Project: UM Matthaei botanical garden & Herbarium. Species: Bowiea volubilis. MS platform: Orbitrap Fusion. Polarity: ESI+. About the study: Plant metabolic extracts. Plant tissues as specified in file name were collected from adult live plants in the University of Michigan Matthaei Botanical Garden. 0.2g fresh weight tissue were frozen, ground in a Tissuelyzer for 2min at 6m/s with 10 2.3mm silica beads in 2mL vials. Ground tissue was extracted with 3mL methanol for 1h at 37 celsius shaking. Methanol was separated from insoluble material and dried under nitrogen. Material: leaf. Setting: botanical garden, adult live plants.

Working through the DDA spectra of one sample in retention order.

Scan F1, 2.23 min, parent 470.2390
intense: m/z 308.1856 [C17H26NO4+], 470.2386 [C23H36NO9+ precursor]
moderate: m/z 168.0655 [C8H10NO3+], 208.1332 [C12H18NO2+], 236.1645 [C14H22NO2+], 290.1750 [C17H24NO3+]
faint: m/z 85.0289 [C4H5O2+], 97.0288, 102.0553, 125.0965, 127.0392, 142.0863, 145.0499, 149.0964, 154.0865 [C8H12NO2+], 167.1066, 189.1271, 206.1180, 207.1380 [C13H19O2+], 218.1539 [C14H20NO+], 234.1129, 262.1803, 264.1595
Result: The ion is C23H36NO9+.

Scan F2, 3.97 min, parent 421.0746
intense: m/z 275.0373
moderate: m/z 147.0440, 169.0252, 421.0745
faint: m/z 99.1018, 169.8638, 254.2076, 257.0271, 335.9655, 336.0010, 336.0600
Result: Not annotated.

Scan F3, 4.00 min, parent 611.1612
intense: m/z 329.0650 [C17H13O7+], 449.1079 [C21H21O11+]
moderate: m/z 287.0556 [C15H11O6+], 299.0544 [C16H11O6+], 311.0545 [C17H11O6+], 353.0654 [C19H13O7+], 413.0843, 431.0971 [C21H19O10+]
faint: m/z 54.0269, 68.0549, 85.0292 [C4H5O2+], 129.0170, 145.0492 [C6H9O4+], 304.7489, 334.8874, 383.0752 [C20H15O8+], 395.0765, 415.7089, 449.7671, 491.1197 [C23H23O12+], 611.1578 [C27H31O16+ precursor]
Result: Level 2: C27H30O16 | [M+H]+ | OC1C(O)C(CO)OC(OC2C(c3c(O)cc(O)c4c(=O)cc(-c5ccc(O)c(O)c5)oc34)OC(CO)C(O)C2O)C1O Isomers are not excluded. Compound class: Phenylpropanoids and polyketides / Flavonoids.

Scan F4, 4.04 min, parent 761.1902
intense: m/z 761.1874 [C33H38NaO19+ precursor]
moderate: m/z 257.0625 [C9H14NaO7+], 287.0735 [C10H16NaO8+], 537.1367 [C26H26NaO11+], 599.1365 [C27H28NaO14+], 699.1874 [C32H36NaO16+]
faint: m/z 77.0412, 98.9457, 153.1567, 173.8941, 335.0484, 387.2095, 446.4840, 497.1035 [C23H22NaO11+], 527.1157 [C24H24NaO12+]
Result: Likely formula C33H38O19 ([M+Na]+, ion C33H38NaO19+). Class: Flavonoids.
Candidates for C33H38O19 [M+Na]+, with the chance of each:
  CC(O)(CC(=O)O)CC(=O)OCC1OC(c2c(O)c(C3OC(CO)C(O)C(O)C3O)c(O)c3c(=O)cc(-c4ccc(O)cc4)oc23)C(O)C(O)C1O: 0.07
  CC(O)(CC(=O)O)CC(=O)OCC1OC(c2c(O)c(C3OC(CO)C(O)C(O)C3O)c3oc(-c4ccc(O)cc4)cc(=O)c3c2O)C(O)C(O)C1O: 0.05
  something else: 0.88

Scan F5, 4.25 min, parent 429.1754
intense: m/z 163.1117 [C11H15O+]
moderate: m/z 85.0290 [C4H5O2+], 105.0186 [C3H5O4+], 109.0288 [C6H5O2+], 127.0391 [C6H7O3+], 145.0494 [C6H9O4+], 159.0293 [C6H7O5+], 181.1219 [C11H17O2+]
faint: m/z 69.0342 [C4H5O+], 71.0499, 81.0341 [C5H5O+], 87.0082 [C3H3O3+], 95.0494, 97.0286 [C5H5O2+], 99.0444 [C5H7O2+], 103.0393, 119.0848, 121.1014 [C9H13+], 145.1015 [C11H13+], 147.0292, 165.0909, 167.0701 [C9H11O3+], 189.0394, 205.1225 [C13H17O2+], 223.1330 [C13H19O3+], 231.0499 [C9H11O7+], 267.1199, 393.1541
Result: Likely formula C20H28O10 ([M+H]+, ion C20H29O10+).

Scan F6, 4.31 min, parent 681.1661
intense: m/z 313.0704 [C17H13O6+], 433.1128 [C21H21O10+]
moderate: m/z 271.0598 [C15H11O5+], 337.0703 [C19H13O6+], 397.0917 [C21H17O8+], 415.1022 [C21H19O9+], 561.1235 [C26H25O14+]
faint: m/z 85.0290, 127.0391 [C6H7O3+], 283.0599 [C16H11O5+], 295.0598 [C17H11O5+], 367.0813 [C20H15O7+], 379.0812, 475.1228, 595.1652, 681.1646 [C30H33O18+ precursor]
Result: Likely formula C30H32O18 ([M+H]+, ion C30H33O18+). Class: Flavonoids.
Candidates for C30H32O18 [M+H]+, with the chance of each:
  O=C(O)CC(=O)OCC1OC(OC2C(c3c(O)cc(O)c4c(=O)cc(-c5ccc(O)cc5)oc34)OC(CO)C(O)C2O)C(O)C(O)C1O (in silico): 0.09
  O=C(O)CC(=O)OCC1OC(c2c(O)cc(O)c3c(=O)cc(-c4ccc(O)cc4)oc23)C(OC2OC(CO)C(O)C(O)C2O)C(O)C1O: 0.06
  something else: 0.85

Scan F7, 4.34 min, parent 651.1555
intense: m/z 313.0705 [C17H13O6+], 433.1126 [C21H21O10+]
moderate: m/z 271.0600 [C15H11O5+], 337.0714 [C19H13O6+], 397.0925 [C21H17O8+], 415.1021 [C21H19O9+]
faint: m/z 85.0289, 97.0289 [C5H5O2+], 115.0391 [C5H7O3+], 283.0622, 295.0604 [C17H11O5+], 343.0807, 367.0798 [C20H15O7+], 379.0808 [C21H15O7+], 415.0463, 519.1165, 531.1145 [C25H23O13+], 565.1535, 651.1537 [C29H31O17+ precursor]
Result: Likely formula C29H30O17 ([M+H]+, ion C29H31O17+). Class: Flavonoids.

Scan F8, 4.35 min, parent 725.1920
intense: m/z 329.0655 [C17H13O7+]
moderate: m/z 311.0548 [C17H11O6+], 461.1079 [C22H21O11+], 575.1395 [C27H27O14+]
faint: m/z 85.0289 [C4H5O2+], 103.0394 [C4H7O3+], 127.0388, 145.0497, 287.0545 [C15H11O6+], 299.0550, 353.0652 [C19H13O7+], 395.0757, 413.0875 [C21H17O9+], 431.0977 [C21H19O10+], 513.1395, 557.1271, 593.1512 [C27H29O15+], 725.1921 [C32H37O19+ precursor]
Result: Likely formula C32H36O19 ([M+H]+, ion C32H37O19+). Class: Flavonoids.
Candidates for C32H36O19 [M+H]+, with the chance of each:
  CC(O)(CC(=O)O)CC(=O)OCC1OC(c2c(O)cc(O)c3c(=O)cc(-c4ccc(O)c(O)c4)oc23)C(OC2OCC(O)C(O)C2O)C(O)C1O (in silico): 0.10
  something else: 0.90

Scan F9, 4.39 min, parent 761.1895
intense: m/z 761.1888 [C33H38NaO19+ precursor]
moderate: m/z 257.0631 [C9H14NaO7+], 287.0737 [C10H16NaO8+], 497.1075, 537.1375, 581.1243 [C27H26NaO13+], 599.1392
faint: m/z 102.0128, 156.9266, 200.9348, 224.1277, 365.0632 [C18H14NaO7+], 370.8368, 419.4887, 519.1228, 527.1158 [C24H24NaO12+], 615.3836, 617.1469 [C27H30NaO15+], 699.1885 [C32H36NaO16+]
Result: Likely formula C33H38O19 ([M+Na]+, ion C33H38NaO19+). Class: Flavonoids.
Candidates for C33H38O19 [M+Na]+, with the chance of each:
  CC(O)(CC(=O)O)CC(=O)OCC1OC(c2c(O)c(C3OC(CO)C(O)C(O)C3O)c(O)c3c(=O)cc(-c4ccc(O)cc4)oc23)C(O)C(O)C1O: 0.07
  CC(O)(CC(=O)O)CC(=O)OCC1OC(c2c(O)c(C3OC(CO)C(O)C(O)C3O)c3oc(-c4ccc(O)cc4)cc(=O)c3c2O)C(O)C(O)C1O: 0.05
  something else: 0.88

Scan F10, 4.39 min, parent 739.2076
intense: m/z 313.0705 [C17H13O6+]
moderate: m/z 271.0599 [C15H11O5+], 295.0602 [C17H11O5+], 475.1235 [C23H23O11+], 559.1447 [C27H27O13+]
faint: m/z 85.0290 [C4H5O2+], 103.0394 [C4H7O3+], 127.0392 [C6H7O3+], 145.0495 [C6H9O4+], 337.0703 [C19H13O6+], 379.0811, 397.0917, 415.1022 [C21H19O9+], 497.1434, 541.1343, 577.1550 [C27H29O14+]
Result: Likely formula C33H38O19 ([M+H]+, ion C33H39O19+). Class: Flavonoids.

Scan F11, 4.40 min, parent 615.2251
intense: m/z 453.1729 [C20H30NaO10+]
moderate: m/z 291.1202 [C14H20NaO5+], 615.2269 [C26H40NaO15+ precursor]
faint: m/z 83.0026, 120.0323, 203.0533 [C6H12NaO6+], 226.7376, 409.1826 [C19H30NaO8+], 466.5039
Result: Likely formula C26H40O15 ([M+Na]+, ion C26H40NaO15+).

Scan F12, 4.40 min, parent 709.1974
intense: m/z 313.0704 [C17H13O6+]
moderate: m/z 295.0600 [C17H11O5+], 445.1130 [C22H21O10+], 559.1445 [C27H27O13+]
faint: m/z 85.0289 [C4H5O2+], 103.0393 [C4H7O3+], 127.0391 [C6H7O3+], 145.0496, 271.0597 [C15H11O5+], 283.0598, 337.0702 [C19H13O6+], 379.0810 [C21H15O7+], 397.0919 [C21H17O8+], 415.1022 [C21H19O9+], 497.1432, 541.1351 [C27H25O12+], 577.1548 [C27H29O14+]
Result: Likely formula C32H36O18 ([M+H]+, ion C32H37O18+). Class: Flavonoids.

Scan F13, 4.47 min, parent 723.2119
intense: m/z 313.0705 [C17H13O6+]
moderate: m/z 295.0602 [C17H11O5+], 415.1021 [C21H19O9+], 459.1281 [C23H23O10+], 559.1443 [C27H27O13+], 577.1547 [C27H29O14+]
faint: m/z 71.0499, 85.0289 [C4H5O2+], 103.0393 [C4H7O3+], 127.0390, 145.0494, 271.0601 [C15H11O5+], 283.0593, 337.0706 [C19H13O6+], 361.0719, 379.0811 [C21H15O7+], 397.0916 [C21H17O8+], 497.1429, 541.1329 [C27H25O12+]
Result: Likely formula C33H38O18 ([M+H]+, ion C33H39O18+). Class: Flavonoids.

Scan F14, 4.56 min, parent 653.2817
intense: m/z 315.1337 [C17H19N2O4+]
moderate: m/z 635.2706 [C33H39N4O9+], 653.2805 [C33H41N4O10+ precursor]
faint: m/z 275.1385, 285.1221, 287.1379 [C16H19N2O3+], 303.1338 [C16H19N2O4+], 321.1454, 401.1710 [C21H25N2O6+], 617.2605
Result: Likely formula C33H40N4O10 ([M+H]+, ion C33H41N4O10+). Class: Tetrapyrroles and derivatives.

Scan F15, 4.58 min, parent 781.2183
intense: m/z 313.0704 [C17H13O6+]
moderate: m/z 295.0601 [C17H11O5+], 517.1341 [C25H25O12+], 559.1443 [C27H27O13+]
faint: m/z 85.0289 [C4H5O2+], 103.0393 [C4H7O3+], 109.0288, 127.0391 [C6H7O3+], 145.0494, 187.0599, 271.0597 [C15H11O5+], 337.0710 [C19H13O6+], 379.0798, 397.0917, 415.1013 [C21H19O9+], 497.1444, 541.1351, 577.1551 [C27H29O14+]
Result: Likely formula C35H40O20 ([M+H]+, ion C35H41O20+). Class: Flavonoids.
Candidates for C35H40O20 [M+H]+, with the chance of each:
  CC(=O)OCC1OC(OC2C(c3c(O)cc(O)c4c(=O)cc(-c5ccc(O)cc5)oc34)OC(COC(=O)CC(C)(O)CC(=O)O)C(O)C2O)C(O)C(O)C1O (in silico): 0.11
  something else: 0.89

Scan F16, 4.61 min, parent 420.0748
intense: m/z 331.0268 [C16H11O6S+]
moderate: m/z 301.0703 [C16H13O6+], 333.0425 [C16H13O6S+]
faint: m/z 420.0744 [C19H18NO8S+ precursor]
Result: The ion is best explained as C19H18NO8S+.

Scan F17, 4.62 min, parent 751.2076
intense: m/z 313.0705 [C17H13O6+]
moderate: m/z 271.0598 [C15H11O5+], 295.0601 [C17H11O5+], 337.0702 [C19H13O6+], 379.0811 [C21H15O7+], 397.0914 [C21H17O8+], 415.1025 [C21H19O9+], 487.1231 [C24H23O11+], 559.1451 [C27H27O13+], 619.1649 [C29H31O15+]
faint: m/z 69.0341, 85.0289 [C4H5O2+], 97.0289 [C5H5O2+], 103.0393 [C4H7O3+], 109.0284, 115.0393 [C5H7O3+], 127.0390 [C6H7O3+], 145.0495 [C6H9O4+], 175.0602, 283.0597 [C16H11O5+], 325.0721, 333.0750, 355.0811, 361.0702 [C21H13O6+], 421.0916 [C23H17O8+], 457.1129 [C23H21O10+], 475.1247, 479.1372, 497.1454, 523.1243, 539.1608, 541.1337 [C27H25O12+], 577.1556 [C27H29O14+], 583.1411, 601.1553 [C29H29O14+]
Result: Likely formula C34H38O19 ([M+H]+, ion C34H39O19+). Class: Flavonoids.

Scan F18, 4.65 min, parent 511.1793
intense: m/z 347.0948 [C12H20NaO10+]
moderate: m/z 165.0910 [C10H13O2+], 511.1785 [C22H32NaO12+ precursor]
faint: m/z 285.0946 [C11H18NaO7+], 287.0745, 345.0800
Result: Likely formula C22H32O12 ([M+Na]+, ion C22H32NaO12+).
Candidates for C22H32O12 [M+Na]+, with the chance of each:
  COc1ccc(C(C)OC2OC(COC(=O)CC(C)(O)CC(=O)O)C(O)C(O)C2O)cc1OC (in silico): 0.16
  something else: 0.84
